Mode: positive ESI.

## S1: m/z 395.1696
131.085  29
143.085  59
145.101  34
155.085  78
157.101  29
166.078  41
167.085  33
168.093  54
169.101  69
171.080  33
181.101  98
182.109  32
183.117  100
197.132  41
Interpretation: Ion C20H27O8+, likely [M+H]+ of C20H26O8; structure open. RT 264 s.
Assigned peaks: 131.085 C10H11+; 143.085 C11H11+; 145.101 C11H13+; 155.085 C12H11+; 157.101 C12H13+; 166.078 C13H10+•; 167.085 C13H11+; 168.093 C13H12+•; 169.101 C13H13+; 171.080 C12H11O+; 181.101 C14H13+; 182.109 C14H14+•; 183.117 C14H15+; 197.132 C15H17+

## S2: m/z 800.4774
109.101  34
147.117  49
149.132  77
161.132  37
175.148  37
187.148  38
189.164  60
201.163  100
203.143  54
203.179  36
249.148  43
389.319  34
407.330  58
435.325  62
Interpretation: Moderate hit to 3-Ara-28-Glc-Bayogenin, CC1(C)CCC2(C(=O)OC3OC(CO)C(O)C(O)C3O)CCC3(C)C(=CCC4C5(C)CC(O)C(OC6OCC(O)C(O)C6O)C(C)(CO)C5CCC43C)C2C1; C41H66O14 as [M+NH4]+. The formula is firmer than the structure. RT 236 s.
Assigned peaks: 109.101 C8H13+; 147.117 C11H15+; 149.132 C11H17+; 161.132 C12H17+; 175.148 C13H19+; 187.148 C14H19+; 189.164 C14H21+; 201.163 C15H21+; 203.179 C15H23+; 389.319 C29H41+; 407.330 C29H43O+; 435.325 C30H43O2+

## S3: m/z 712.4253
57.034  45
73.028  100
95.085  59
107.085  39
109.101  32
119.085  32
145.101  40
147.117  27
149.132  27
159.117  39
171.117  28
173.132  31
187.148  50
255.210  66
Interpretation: Ion C37H62NO12+, likely [M+NH4]+ of C37H58O12; structure open. RT 292 s.
Assigned peaks: 57.034 C3H5O+; 73.028 C3H5O2+; 95.085 C7H11+; 107.085 C8H11+; 109.101 C8H13+; 119.085 C9H11+; 145.101 C11H13+; 147.117 C11H15+; 149.132 C11H17+; 159.117 C12H15+; 171.117 C13H15+; 173.132 C13H17+; 187.148 C14H19+; 255.210 C19H27+
Possible structures for C37H58O12 [M+NH4]+ (probability): CC(=O)OC(C1CC(C)C(C2(C)CCC34CC35CCC(OC3OCC(O)C(O)C3O)C(C)(C)C5CCC4C2(C)C(=O)O)C(=O)O1)C(C)(C)O: 11%; none of these: 89%

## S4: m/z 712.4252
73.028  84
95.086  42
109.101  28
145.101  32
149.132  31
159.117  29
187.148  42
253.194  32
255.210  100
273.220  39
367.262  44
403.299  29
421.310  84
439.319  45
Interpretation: Ion C37H62NO12+, likely [M+NH4]+ of C37H58O12; structure open. RT 298 s.
Assigned peaks: 73.028 C3H5O2+; 95.086 C7H11+; 109.101 C8H13+; 145.101 C11H13+; 149.132 C11H17+; 159.117 C12H15+; 187.148 C14H19+; 253.194 C19H25+; 255.210 C19H27+; 273.220 C19H29O+; 367.262 C25H35O2+; 439.319 C29H43O3+
Possible structures for C37H58O12 [M+NH4]+ (probability): CC(=O)OC(C1CC(C)C(C2(C)CCC34CC35CCC(OC3OCC(O)C(O)C3O)C(C)(C)C5CCC4C2(C)C(=O)O)C(=O)O1)C(C)(C)O: 12%; none of these: 88%

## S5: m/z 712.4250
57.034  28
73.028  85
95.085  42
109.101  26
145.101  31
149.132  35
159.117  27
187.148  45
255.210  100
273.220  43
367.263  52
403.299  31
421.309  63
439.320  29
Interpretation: Ion C37H62NO12+, likely [M+NH4]+ of C37H58O12; structure open. RT 294 s.
Assigned peaks: 57.034 C3H5O+; 73.028 C3H5O2+; 95.085 C7H11+; 109.101 C8H13+; 145.101 C11H13+; 149.132 C11H17+; 159.117 C12H15+; 187.148 C14H19+; 255.210 C19H27+; 273.220 C19H29O+; 367.263 C25H35O2+; 439.320 C29H43O3+
Possible structures for C37H58O12 [M+NH4]+ (probability): CC(=O)OC(C1CC(C)C(C2(C)CCC34CC35CCC(OC3OCC(O)C(O)C3O)C(C)(C)C5CCC4C2(C)C(=O)O)C(=O)O1)C(C)(C)O: 12%; none of these: 88%

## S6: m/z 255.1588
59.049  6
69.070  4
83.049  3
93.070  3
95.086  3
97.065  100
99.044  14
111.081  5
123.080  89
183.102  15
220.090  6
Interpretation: Ion C14H23O4+, likely [M+H]+ of C14H22O4; structure open. RT 229 s.
Assigned peaks: 59.049 C3H7O+; 97.065 C6H9O+; 99.044 C5H7O2+; 111.081 C7H11O+; 123.080 C8H11O+; 183.102 C10H15O3+ (C4H8O lost)

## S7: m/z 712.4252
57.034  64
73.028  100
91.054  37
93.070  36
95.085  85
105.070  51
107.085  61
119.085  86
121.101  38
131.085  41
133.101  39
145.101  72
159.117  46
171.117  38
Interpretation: Ion C37H62NO12+, likely [M+NH4]+ of C37H58O12; structure open. RT 297 s.
Assigned peaks: 57.034 C3H5O+; 73.028 C3H5O2+; 91.054 C7H7+; 93.070 C7H9+; 95.085 C7H11+; 105.070 C8H9+; 107.085 C8H11+; 119.085 C9H11+; 121.101 C9H13+; 131.085 C10H11+; 133.101 C10H13+; 145.101 C11H13+; 159.117 C12H15+; 171.117 C13H15+

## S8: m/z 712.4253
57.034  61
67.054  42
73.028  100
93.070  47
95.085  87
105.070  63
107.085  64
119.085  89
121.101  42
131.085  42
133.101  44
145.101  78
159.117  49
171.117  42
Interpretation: Ion C37H62NO12+, likely [M+NH4]+ of C37H58O12; structure open. Likely class: Steroids and steroid derivatives. RT 294 s.
Assigned peaks: 57.034 C3H5O+; 67.054 C5H7+; 73.028 C3H5O2+; 93.070 C7H9+; 95.085 C7H11+; 105.070 C8H9+; 107.085 C8H11+; 119.085 C9H11+; 121.101 C9H13+; 131.085 C10H11+; 133.101 C10H13+; 145.101 C11H13+; 159.117 C12H15+; 171.117 C13H15+

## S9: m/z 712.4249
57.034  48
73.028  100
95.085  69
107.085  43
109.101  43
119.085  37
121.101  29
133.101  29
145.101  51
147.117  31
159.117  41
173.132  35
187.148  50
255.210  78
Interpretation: Ion C37H62NO12+, likely [M+NH4]+ of C37H58O12; structure open. RT 298 s.
Assigned peaks: 57.034 C3H5O+; 73.028 C3H5O2+; 95.085 C7H11+; 107.085 C8H11+; 109.101 C8H13+; 119.085 C9H11+; 121.101 C9H13+; 133.101 C10H13+; 145.101 C11H13+; 147.117 C11H15+; 159.117 C12H15+; 173.132 C13H17+; 187.148 C14H19+; 255.210 C19H27+
Possible structures for C37H58O12 [M+NH4]+ (probability): CC(=O)OC(C1CC(C)C(C2(C)CCC34CC35CCC(OC3OCC(O)C(O)C3O)C(C)(C)C5CCC4C2(C)C(=O)O)C(=O)O1)C(C)(C)O: 11%; none of these: 89%

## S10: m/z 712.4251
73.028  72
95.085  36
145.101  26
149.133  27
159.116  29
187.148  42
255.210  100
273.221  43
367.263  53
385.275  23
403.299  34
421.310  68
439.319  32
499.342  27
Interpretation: Ion C37H62NO12+, likely [M+NH4]+ of C37H58O12; structure open. RT 292 s.
Assigned peaks: 73.028 C3H5O2+; 95.085 C7H11+; 145.101 C11H13+; 149.133 C11H17+; 159.116 C12H15+; 187.148 C14H19+; 255.210 C19H27+; 273.221 C19H29O+; 367.263 C25H35O2+; 385.275 C25H37O3+; 439.319 C29H43O3+; 499.342 C31H47O5+
Possible structures for C37H58O12 [M+NH4]+ (probability): CC(=O)OC(C1CC(C)C(C2(C)CCC34CC35CCC(OC3OCC(O)C(O)C3O)C(C)(C)C5CCC4C2(C)C(=O)O)C(=O)O1)C(C)(C)O: 12%; none of these: 88%

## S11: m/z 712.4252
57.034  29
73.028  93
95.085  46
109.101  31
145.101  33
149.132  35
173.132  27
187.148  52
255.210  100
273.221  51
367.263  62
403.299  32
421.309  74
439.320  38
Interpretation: Ion C37H62NO12+, likely [M+NH4]+ of C37H58O12; structure open. RT 297 s.
Assigned peaks: 57.034 C3H5O+; 73.028 C3H5O2+; 95.085 C7H11+; 109.101 C8H13+; 145.101 C11H13+; 149.132 C11H17+; 173.132 C13H17+; 187.148 C14H19+; 255.210 C19H27+; 273.221 C19H29O+; 367.263 C25H35O2+; 439.320 C29H43O3+
Possible structures for C37H58O12 [M+NH4]+ (probability): CC(=O)OC(C1CC(C)C(C2(C)CCC34CC35CCC(OC3OCC(O)C(O)C3O)C(C)(C)C5CCC4C2(C)C(=O)O)C(=O)O1)C(C)(C)O: 11%; none of these: 89%

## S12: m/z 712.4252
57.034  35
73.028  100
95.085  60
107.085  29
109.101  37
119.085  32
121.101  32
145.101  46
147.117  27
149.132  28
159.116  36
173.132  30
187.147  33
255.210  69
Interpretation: Ion C37H62NO12+, likely [M+NH4]+ of C37H58O12; structure open. RT 300 s.
Assigned peaks: 57.034 C3H5O+; 73.028 C3H5O2+; 95.085 C7H11+; 107.085 C8H11+; 109.101 C8H13+; 119.085 C9H11+; 121.101 C9H13+; 145.101 C11H13+; 147.117 C11H15+; 149.132 C11H17+; 159.116 C12H15+; 173.132 C13H17+; 187.147 C14H19+; 255.210 C19H27+
Possible structures for C37H58O12 [M+NH4]+ (probability): CC(=O)OC(C1CC(C)C(C2(C)CCC34CC35CCC(OC3OCC(O)C(O)C3O)C(C)(C)C5CCC4C2(C)C(=O)O)C(=O)O1)C(C)(C)O: 11%; none of these: 89%

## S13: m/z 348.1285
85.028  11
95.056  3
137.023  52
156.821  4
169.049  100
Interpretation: The ion is C14H22NO9+. Likely class: Organooxygen compounds. RT 80 s.
Assigned peaks: 85.028 C4H5O2+; 137.023 C7H5O3+; 169.049 C8H9O4+

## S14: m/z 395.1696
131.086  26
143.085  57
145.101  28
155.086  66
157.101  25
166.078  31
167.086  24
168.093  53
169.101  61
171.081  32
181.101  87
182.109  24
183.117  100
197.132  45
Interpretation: Ion C20H27O8+, likely [M+H]+ of C20H26O8; structure open. RT 265 s.
Assigned peaks: 131.086 C10H11+; 143.085 C11H11+; 145.101 C11H13+; 155.086 C12H11+; 157.101 C12H13+; 166.078 C13H10+•; 167.086 C13H11+; 168.093 C13H12+•; 169.101 C13H13+; 171.081 C12H11O+; 181.101 C14H13+; 182.109 C14H14+•; 183.117 C14H15+; 197.132 C15H17+

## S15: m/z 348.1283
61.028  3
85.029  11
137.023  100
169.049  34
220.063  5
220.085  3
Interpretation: The ion is C14H22NO9+. RT 79 s.
Assigned peaks: 85.029 C4H5O2+; 137.023 C7H5O3+; 169.049 C8H9O4+

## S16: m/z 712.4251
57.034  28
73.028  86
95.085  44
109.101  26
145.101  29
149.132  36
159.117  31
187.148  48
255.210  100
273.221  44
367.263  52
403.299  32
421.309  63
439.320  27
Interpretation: Ion C37H62NO12+, likely [M+NH4]+ of C37H58O12; structure open. RT 293 s.
Assigned peaks: 57.034 C3H5O+; 73.028 C3H5O2+; 95.085 C7H11+; 109.101 C8H13+; 145.101 C11H13+; 149.132 C11H17+; 159.117 C12H15+; 187.148 C14H19+; 255.210 C19H27+; 273.221 C19H29O+; 367.263 C25H35O2+; 439.320 C29H43O3+
Possible structures for C37H58O12 [M+NH4]+ (probability): CC(=O)OC(C1CC(C)C(C2(C)CCC34CC35CCC(OC3OCC(O)C(O)C3O)C(C)(C)C5CCC4C2(C)C(=O)O)C(=O)O1)C(C)(C)O: 12%; none of these: 88%

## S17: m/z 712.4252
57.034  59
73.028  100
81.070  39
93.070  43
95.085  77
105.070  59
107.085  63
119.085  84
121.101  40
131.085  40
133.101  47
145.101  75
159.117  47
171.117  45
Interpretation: Ion C37H62NO12+, likely [M+NH4]+ of C37H58O12; structure open. Likely class: Steroids and steroid derivatives. RT 293 s.
Assigned peaks: 57.034 C3H5O+; 73.028 C3H5O2+; 81.070 C6H9+; 93.070 C7H9+; 95.085 C7H11+; 105.070 C8H9+; 107.085 C8H11+; 119.085 C9H11+; 121.101 C9H13+; 131.085 C10H11+; 133.101 C10H13+; 145.101 C11H13+; 159.117 C12H15+; 171.117 C13H15+

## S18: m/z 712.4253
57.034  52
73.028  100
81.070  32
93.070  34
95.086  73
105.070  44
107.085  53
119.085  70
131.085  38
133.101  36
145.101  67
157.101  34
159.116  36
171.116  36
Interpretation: Ion C37H62NO12+, likely [M+NH4]+ of C37H58O12; structure open. Likely class: Steroids and steroid derivatives. RT 291 s.
Assigned peaks: 57.034 C3H5O+; 73.028 C3H5O2+; 81.070 C6H9+; 93.070 C7H9+; 95.086 C7H11+; 105.070 C8H9+; 107.085 C8H11+; 119.085 C9H11+; 131.085 C10H11+; 133.101 C10H13+; 145.101 C11H13+; 157.101 C12H13+; 159.116 C12H15+; 171.116 C13H15+

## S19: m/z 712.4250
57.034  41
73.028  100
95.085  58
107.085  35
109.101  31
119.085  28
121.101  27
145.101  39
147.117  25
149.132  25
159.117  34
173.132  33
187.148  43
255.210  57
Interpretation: Ion C37H62NO12+, likely [M+NH4]+ of C37H58O12; structure open. RT 293 s.
Assigned peaks: 57.034 C3H5O+; 73.028 C3H5O2+; 95.085 C7H11+; 107.085 C8H11+; 109.101 C8H13+; 119.085 C9H11+; 121.101 C9H13+; 145.101 C11H13+; 147.117 C11H15+; 149.132 C11H17+; 159.117 C12H15+; 173.132 C13H17+; 187.148 C14H19+; 255.210 C19H27+
Possible structures for C37H58O12 [M+NH4]+ (probability): CC(=O)OC(C1CC(C)C(C2(C)CCC34CC35CCC(OC3OCC(O)C(O)C3O)C(C)(C)C5CCC4C2(C)C(=O)O)C(=O)O1)C(C)(C)O: 11%; none of these: 89%

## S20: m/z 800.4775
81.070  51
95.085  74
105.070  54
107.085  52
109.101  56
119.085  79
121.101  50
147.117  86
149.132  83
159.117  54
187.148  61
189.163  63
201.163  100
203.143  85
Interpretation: 3-Ara-28-Glc-Bayogenin, C41H66O14, [M+NH4]+, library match (level 2). SMILES CC1(C)CCC2(C(=O)OC3OC(CO)C(O)C(O)C3O)CCC3(C)C(=CCC4C5(C)CC(O)C(OC6OCC(O)C(O)C6O)C(C)(CO)C5CCC43C)C2C1 Isomers are not excluded. Class: Prenol lipids. RT 237 s.
Assigned peaks: 81.070 C6H9+; 95.085 C7H11+; 105.070 C8H9+; 107.085 C8H11+; 109.101 C8H13+; 119.085 C9H11+; 121.101 C9H13+; 147.117 C11H15+; 149.132 C11H17+; 159.117 C12H15+; 187.148 C14H19+; 189.163 C14H21+; 201.163 C15H21+

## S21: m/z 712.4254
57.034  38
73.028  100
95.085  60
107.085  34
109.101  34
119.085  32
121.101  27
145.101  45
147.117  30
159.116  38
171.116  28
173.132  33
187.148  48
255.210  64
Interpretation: Ion C37H62NO12+, likely [M+NH4]+ of C37H58O12; structure open. RT 295 s.
Assigned peaks: 57.034 C3H5O+; 73.028 C3H5O2+; 95.085 C7H11+; 107.085 C8H11+; 109.101 C8H13+; 119.085 C9H11+; 121.101 C9H13+; 145.101 C11H13+; 147.117 C11H15+; 159.116 C12H15+; 171.116 C13H15+; 173.132 C13H17+; 187.148 C14H19+; 255.210 C19H27+
Possible structures for C37H58O12 [M+NH4]+ (probability): CC(=O)OC(C1CC(C)C(C2(C)CCC34CC35CCC(OC3OCC(O)C(O)C3O)C(C)(C)C5CCC4C2(C)C(=O)O)C(=O)O1)C(C)(C)O: 11%; none of these: 89%

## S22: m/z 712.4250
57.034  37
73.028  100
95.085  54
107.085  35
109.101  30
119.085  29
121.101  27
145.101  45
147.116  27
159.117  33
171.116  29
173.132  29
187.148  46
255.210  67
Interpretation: Ion C37H62NO12+, likely [M+NH4]+ of C37H58O12; structure open. RT 299 s.
Assigned peaks: 57.034 C3H5O+; 73.028 C3H5O2+; 95.085 C7H11+; 107.085 C8H11+; 109.101 C8H13+; 119.085 C9H11+; 121.101 C9H13+; 145.101 C11H13+; 147.116 C11H15+; 159.117 C12H15+; 171.116 C13H15+; 173.132 C13H17+; 187.148 C14H19+; 255.210 C19H27+
Possible structures for C37H58O12 [M+NH4]+ (probability): CC(=O)OC(C1CC(C)C(C2(C)CCC34CC35CCC(OC3OCC(O)C(O)C3O)C(C)(C)C5CCC4C2(C)C(=O)O)C(=O)O1)C(C)(C)O: 11%; none of these: 89%

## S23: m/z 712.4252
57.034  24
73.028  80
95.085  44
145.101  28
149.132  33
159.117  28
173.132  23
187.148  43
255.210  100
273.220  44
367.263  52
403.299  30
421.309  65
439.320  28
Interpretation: Ion C37H62NO12+, likely [M+NH4]+ of C37H58O12; structure open. RT 294 s.
Assigned peaks: 57.034 C3H5O+; 73.028 C3H5O2+; 95.085 C7H11+; 145.101 C11H13+; 149.132 C11H17+; 159.117 C12H15+; 173.132 C13H17+; 187.148 C14H19+; 255.210 C19H27+; 273.220 C19H29O+; 367.263 C25H35O2+; 439.320 C29H43O3+
Possible structures for C37H58O12 [M+NH4]+ (probability): CC(=O)OC(C1CC(C)C(C2(C)CCC34CC35CCC(OC3OCC(O)C(O)C3O)C(C)(C)C5CCC4C2(C)C(=O)O)C(=O)O1)C(C)(C)O: 11%; none of these: 89%

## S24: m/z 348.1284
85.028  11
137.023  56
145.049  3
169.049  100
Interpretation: The ion is C14H22NO9+. RT 77 s.
Assigned peaks: 85.028 C4H5O2+; 137.023 C7H5O3+; 169.049 C8H9O4+

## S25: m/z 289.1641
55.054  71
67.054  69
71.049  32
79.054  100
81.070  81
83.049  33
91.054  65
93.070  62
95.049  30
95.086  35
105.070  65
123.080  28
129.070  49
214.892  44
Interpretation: Ion C14H25O6+, likely [M+H]+ of C14H24O6; structure open. RT 119 s.
Assigned peaks: 55.054 C4H7+; 67.054 C5H7+; 71.049 C4H7O+; 79.054 C6H7+; 81.070 C6H9+; 83.049 C5H7O+; 91.054 C7H7+; 93.070 C7H9+; 95.049 C6H7O+; 95.086 C7H11+; 105.070 C8H9+; 123.080 C8H11O+; 129.070 C10H9+

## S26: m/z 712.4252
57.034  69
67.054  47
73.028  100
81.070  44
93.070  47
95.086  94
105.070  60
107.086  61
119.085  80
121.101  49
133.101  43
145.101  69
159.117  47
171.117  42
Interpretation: Ion C37H62NO12+, likely [M+NH4]+ of C37H58O12; structure open. Likely class: Steroids and steroid derivatives. RT 299 s.
Assigned peaks: 57.034 C3H5O+; 67.054 C5H7+; 73.028 C3H5O2+; 81.070 C6H9+; 93.070 C7H9+; 95.086 C7H11+; 105.070 C8H9+; 107.086 C8H11+; 119.085 C9H11+; 121.101 C9H13+; 133.101 C10H13+; 145.101 C11H13+; 159.117 C12H15+; 171.117 C13H15+

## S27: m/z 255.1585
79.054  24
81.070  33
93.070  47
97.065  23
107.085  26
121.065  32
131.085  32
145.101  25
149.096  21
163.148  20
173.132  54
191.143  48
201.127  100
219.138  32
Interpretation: Level 3: related to the [M+H]+ ion of Isolactarorufin, CC1(C)CC2C(C1)C(C)(O)C13CC1(COC3=O)C2O, with -C (-12.0000 Da). (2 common, 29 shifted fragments) So [M+H]+ of C14H22O4. The scaffold is a hypothesis. RT 320 s.
Assigned peaks: 79.054 C6H7+; 81.070 C6H9+; 93.070 C7H9+; 107.085 C8H11+; 121.065 C8H9O+; 131.085 C10H11+; 145.101 C11H13+; 149.096 C10H13O+; 163.148 C12H19+ (C2H4O4 lost); 173.132 C13H17+ (CH6O4 lost); 191.143 C13H19O+ (CH2O2 + H2O lost); 201.127 C14H17O+ (3 H2O lost); 219.138 C14H19O2+ (2 H2O lost)

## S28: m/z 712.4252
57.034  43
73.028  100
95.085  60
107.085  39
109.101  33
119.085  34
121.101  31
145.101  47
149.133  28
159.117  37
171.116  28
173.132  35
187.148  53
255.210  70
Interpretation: Ion C37H62NO12+, likely [M+NH4]+ of C37H58O12; structure open. RT 296 s.
Assigned peaks: 57.034 C3H5O+; 73.028 C3H5O2+; 95.085 C7H11+; 107.085 C8H11+; 109.101 C8H13+; 119.085 C9H11+; 121.101 C9H13+; 145.101 C11H13+; 149.133 C11H17+; 159.117 C12H15+; 171.116 C13H15+; 173.132 C13H17+; 187.148 C14H19+; 255.210 C19H27+
Possible structures for C37H58O12 [M+NH4]+ (probability): CC(=O)OC(C1CC(C)C(C2(C)CCC34CC35CCC(OC3OCC(O)C(O)C3O)C(C)(C)C5CCC4C2(C)C(=O)O)C(=O)O1)C(C)(C)O: 11%; none of these: 89%

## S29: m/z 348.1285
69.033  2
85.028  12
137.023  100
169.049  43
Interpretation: The ion is C14H22NO9+. RT 78 s.
Assigned peaks: 85.028 C4H5O2+; 137.023 C7H5O3+; 169.049 C8H9O4+

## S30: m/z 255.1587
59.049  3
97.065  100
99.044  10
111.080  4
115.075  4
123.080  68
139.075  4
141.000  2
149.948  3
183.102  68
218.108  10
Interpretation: Best ion formula, uncertain: C14H23O4+. RT 228 s.
Assigned peaks: 97.065 C6H9O+; 99.044 C5H7O2+; 115.075 C6H11O2+; 123.080 C8H11O+; 183.102 C10H15O3+ (C4H8O lost)

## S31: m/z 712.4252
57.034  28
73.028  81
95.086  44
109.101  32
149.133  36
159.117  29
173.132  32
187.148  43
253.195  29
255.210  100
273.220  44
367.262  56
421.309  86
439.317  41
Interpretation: Ion C37H62NO12+, likely [M+NH4]+ of C37H58O12; structure open. RT 300 s.
Assigned peaks: 57.034 C3H5O+; 73.028 C3H5O2+; 95.086 C7H11+; 109.101 C8H13+; 149.133 C11H17+; 159.117 C12H15+; 173.132 C13H17+; 187.148 C14H19+; 253.195 C19H25+; 255.210 C19H27+
Possible structures for C37H58O12 [M+NH4]+ (probability): CC(=O)OC(C1CC(C)C(C2(C)CCC34CC35CCC(OC3OCC(O)C(O)C3O)C(C)(C)C5CCC4C2(C)C(=O)O)C(=O)O1)C(C)(C)O: 12%; none of these: 88%

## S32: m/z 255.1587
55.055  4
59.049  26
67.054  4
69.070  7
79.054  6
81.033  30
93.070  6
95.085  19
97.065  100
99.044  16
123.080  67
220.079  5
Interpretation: Ion C14H23O4+, likely [M+H]+ of C14H22O4; structure open. RT 229 s.
Assigned peaks: 59.049 C3H7O+; 67.054 C5H7+; 69.070 C5H9+; 79.054 C6H7+; 81.033 C5H5O+; 93.070 C7H9+; 95.085 C7H11+; 97.065 C6H9O+; 99.044 C5H7O2+; 123.080 C8H11O+

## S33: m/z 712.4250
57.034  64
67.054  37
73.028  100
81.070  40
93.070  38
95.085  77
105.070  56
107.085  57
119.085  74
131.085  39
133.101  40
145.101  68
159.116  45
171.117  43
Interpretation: Ion C37H62NO12+, likely [M+NH4]+ of C37H58O12; structure open. Likely class: Steroids and steroid derivatives. RT 296 s.
Assigned peaks: 57.034 C3H5O+; 67.054 C5H7+; 73.028 C3H5O2+; 81.070 C6H9+; 93.070 C7H9+; 95.085 C7H11+; 105.070 C8H9+; 107.085 C8H11+; 119.085 C9H11+; 131.085 C10H11+; 133.101 C10H13+; 145.101 C11H13+; 159.116 C12H15+; 171.117 C13H15+

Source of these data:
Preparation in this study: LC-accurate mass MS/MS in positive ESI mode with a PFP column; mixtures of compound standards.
Run type: standard
Method: positive ESI, PFP column
Material: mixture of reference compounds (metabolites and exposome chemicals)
Title: 2022 CASMI Contest - Raw Data
Repository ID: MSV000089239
